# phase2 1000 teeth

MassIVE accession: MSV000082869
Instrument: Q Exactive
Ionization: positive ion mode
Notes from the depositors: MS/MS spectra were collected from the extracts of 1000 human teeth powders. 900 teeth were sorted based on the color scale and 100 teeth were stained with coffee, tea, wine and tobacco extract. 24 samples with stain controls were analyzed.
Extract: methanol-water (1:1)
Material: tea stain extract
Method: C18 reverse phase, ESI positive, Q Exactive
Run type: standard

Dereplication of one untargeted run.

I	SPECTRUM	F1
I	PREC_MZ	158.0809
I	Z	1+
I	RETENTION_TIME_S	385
  112.0755:100 C6H10NO+
  116.0704:39 C5H10NO2+
  158.0810:19 C7H12NO3+ precursor
  140.0704:8 C7H10NO2+
  128.1066:7
  112.1117:6
  98.0599:5 C5H8NO+
  84.0808:5 C5H10N+
  140.1065:4
-> Likely formula C7H11NO3 ([M+H]+, ion C7H12NO3+).
Chance of each structure for C7H11NO3 [M+H]+: 0.17 N-acetylproline, CC(=O)N1CCCC1C(=O)O | 0.83 other

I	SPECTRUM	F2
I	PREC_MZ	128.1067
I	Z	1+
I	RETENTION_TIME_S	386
  128.1068:100 C7H14NO+ precursor
  100.0755:47 C5H10NO+
  86.0599:6 C4H8NO+
  82.0652:4 C5H8N+
  84.0807:4 C5H10N+
  110.0598:2
  100.0390:2
-> Ion formula C7H14NO+; adduct and structure open.

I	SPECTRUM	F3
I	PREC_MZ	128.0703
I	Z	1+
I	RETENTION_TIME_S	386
  100.0755:100 C5H10NO+
  128.0704:75 C6H10NO2+ precursor
  86.0600:14 C4H8NO+
  82.0651:8 C5H8N+
  84.0807:8 C5H10N+
  100.0390:4 C4H6NO2+
-> Ion formula C6H10NO2+; adduct and structure open.

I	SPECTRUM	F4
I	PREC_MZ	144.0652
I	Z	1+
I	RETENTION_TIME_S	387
  98.0599:100 C5H8NO+
  98.0963:58
  144.0653:10 C6H10NO3+ precursor
-> Likely formula C6H9NO3 ([M+H]+, ion C6H10NO3+).

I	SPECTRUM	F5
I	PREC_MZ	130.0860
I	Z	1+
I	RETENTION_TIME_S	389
  130.0860:100 C6H12NO2+ precursor
  84.0807:71 C5H10N+
  85.0283:63 C4H5O2+
  84.0444:45 C4H6NO+
  87.0039:33
  113.9635:13
  112.0755:6 C6H10NO+
  96.0092:3
-> Ion formula C6H12NO2+; adduct and structure open.

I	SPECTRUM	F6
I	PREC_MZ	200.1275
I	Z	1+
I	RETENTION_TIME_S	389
  200.1277:100 C10H18NO3+ precursor
  182.1172:20 C10H16NO2+
  126.0911:18 C7H12NO+
  84.0807:7 C5H10N+
  111.0439:4 C6H7O2+
  90.9766:4
  152.1065:4 C9H14NO+
  114.0912:2 C6H12NO+
  83.0493:2 C5H7O+
  81.0335:2 C5H5O+
  156.1016:2 C8H14NO2+
  110.0962:1 C7H12N+
  129.0542:1 C6H9O3+
  154.0862:1 C8H12NO2+
-> Ion formula C10H18NO3+; adduct and structure open.

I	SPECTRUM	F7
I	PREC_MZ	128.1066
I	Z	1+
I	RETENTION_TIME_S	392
  128.1067:100 C7H14NO+ precursor
  100.0755:47 C5H10NO+
  86.0600:6 C4H8NO+
  84.0808:4 C5H10N+
  82.0652:3 C5H8N+
  110.0600:3
-> Ion formula C7H14NO+; adduct and structure open.

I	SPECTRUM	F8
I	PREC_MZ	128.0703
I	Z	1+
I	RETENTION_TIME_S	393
  100.0755:100 C5H10NO+
  128.0703:73 C6H10NO2+ precursor
  86.0600:16 C4H8NO+
  84.0807:8 C5H10N+
  82.0651:8 C5H8N+
  110.0598:4 C6H8NO+
  100.0392:4 C4H6NO2+
-> Ion formula C6H10NO2+; adduct and structure open.

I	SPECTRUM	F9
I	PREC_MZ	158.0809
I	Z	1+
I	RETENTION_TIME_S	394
  112.0755:100 C6H10NO+
  116.0704:39 C5H10NO2+
  158.0810:22 C7H12NO3+ precursor
  140.0703:10 C7H10NO2+
  128.1066:9
  84.0807:7 C5H10N+
  98.0599:6 C5H8NO+
  112.1119:6
  140.1061:5
  130.0860:4 C6H12NO2+
-> Likely formula C7H11NO3 ([M+H]+, ion C7H12NO3+).
Chance of each structure for C7H11NO3 [M+H]+: 0.17 N-acetylproline, CC(=O)N1CCCC1C(=O)O | 0.83 other

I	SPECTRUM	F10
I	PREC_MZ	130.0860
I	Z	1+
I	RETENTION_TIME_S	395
  130.0860:100 C6H12NO2+ precursor
  84.0807:75 C5H10N+
  87.0040:73
  85.0284:65 C4H5O2+
  84.0444:48 C4H6NO+
  113.9635:32
  96.0091:7
  112.0755:7 C6H10NO+
  77.9987:6
-> Ion formula C6H12NO2+; adduct and structure open.

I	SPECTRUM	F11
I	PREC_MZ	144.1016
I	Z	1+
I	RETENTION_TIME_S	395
  98.0599:100 C5H8NO+
  98.0963:65 C6H12N+
  144.1016:60 C7H14NO2+ precursor
  126.0546:4
-> Ion formula C7H14NO2+; adduct and structure open.

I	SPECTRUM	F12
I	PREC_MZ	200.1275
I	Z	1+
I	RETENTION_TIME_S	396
  200.1277:100 C10H18NO3+ precursor
  182.1172:21 C10H16NO2+
  126.0911:17 C7H12NO+
  84.0807:7 C5H10N+
  90.9765:5
  152.1066:4 C9H14NO+
  111.0438:4 C6H7O2+
  81.0335:3 C5H5O+
  83.0492:2 C5H7O+
  114.0912:2 C6H12NO+
  110.0963:2 C7H12N+
  156.1023:2 C8H14NO2+
  129.0544:2 C6H9O3+
  98.0598:1 C5H8NO+
  154.1221:1 C9H16NO+
  154.0862:1 C8H12NO2+
  87.0439:1 C4H7O2+
-> Ion formula C10H18NO3+; adduct and structure open.

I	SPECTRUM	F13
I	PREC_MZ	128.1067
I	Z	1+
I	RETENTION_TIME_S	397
  128.1067:100 C7H14NO+ precursor
  100.0755:43 C5H10NO+
  86.0600:7 C4H8NO+
  84.0807:4 C5H10N+
  82.0652:3 C5H8N+
  100.0392:2
  110.0962:2 C7H12N+
-> Ion formula C7H14NO+; adduct and structure open.

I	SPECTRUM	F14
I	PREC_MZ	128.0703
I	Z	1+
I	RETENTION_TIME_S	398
  100.0755:100 C5H10NO+
  128.0704:69 C6H10NO2+ precursor
  86.0600:15 C4H8NO+
  84.0807:8 C5H10N+
  82.0652:6 C5H8N+
  100.0392:4 C4H6NO2+
  110.0961:4
-> Ion formula C6H10NO2+; adduct and structure open.

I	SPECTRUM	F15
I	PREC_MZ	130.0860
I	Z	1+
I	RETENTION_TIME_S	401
  130.0860:100 C6H12NO2+ precursor
  84.0807:80 C5H10N+
  85.0284:65 C4H5O2+
  84.0444:42 C4H6NO+
  87.0039:35
  113.9635:15
  112.0755:6 C6H10NO+
  96.0091:5
-> Ion formula C6H12NO2+; adduct and structure open.

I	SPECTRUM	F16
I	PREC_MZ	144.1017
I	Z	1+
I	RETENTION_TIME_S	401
  98.0599:100 C5H8NO+
  98.0963:70 C6H12N+
  144.1017:65 C7H14NO2+ precursor
-> Ion formula C7H14NO2+; adduct and structure open.

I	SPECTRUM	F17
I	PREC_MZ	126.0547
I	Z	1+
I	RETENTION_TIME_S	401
  126.0547:100 C6H8NO2+ precursor
  108.0442:32 C6H6NO+
  98.0599:6 C5H8NO+
  80.0495:5 C5H6N+
  81.0334:1 C5H5O+
-> Likely formula C6H7NO2 ([M+H]+, ion C6H8NO2+).
Chance of each structure for C6H7NO2 [M+H]+: 0.11 4-Aminocatechol, Nc1ccc(O)c(O)c1 | 0.03 3-aminobenzene-1,2-diol, Nc1cccc(O)c1O | 0.03 4-aminobenzene-1,3-diol, Nc1ccc(O)cc1O | 0.83 other

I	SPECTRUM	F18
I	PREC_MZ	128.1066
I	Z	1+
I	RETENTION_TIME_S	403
  128.1067:100 C7H14NO+ precursor
  100.0755:42 C5H10NO+
  86.0600:6 C4H8NO+
  84.0807:4 C5H10N+
  82.0651:2 C5H8N+
-> Ion formula C7H14NO+; adduct and structure open.
